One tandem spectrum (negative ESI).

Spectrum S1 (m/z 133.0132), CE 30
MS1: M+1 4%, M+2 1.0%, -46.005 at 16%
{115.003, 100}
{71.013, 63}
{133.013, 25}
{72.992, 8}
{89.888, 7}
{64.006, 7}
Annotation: Ion formula C4H5O5-; adduct and structure open. It comes off at 704 s.
Annotated peaks: m/z 133.013 C4H5O5- precursor; m/z 115.003 C4H3O4- loss of H2O; m/z 72.992 C2HO3- loss of C2H4O2; m/z 71.013 C3H3O2- loss of CH2O3

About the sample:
Organism: Arabidopsis thaliana
Instrument: Thermo Q Exactive HF hybrid Orbitrap
Preparation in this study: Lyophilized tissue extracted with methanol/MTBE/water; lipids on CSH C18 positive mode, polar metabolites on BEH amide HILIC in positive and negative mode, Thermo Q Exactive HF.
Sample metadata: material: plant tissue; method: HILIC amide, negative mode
Title: Arabidopsis Nit1 knockout metabolomics
Repository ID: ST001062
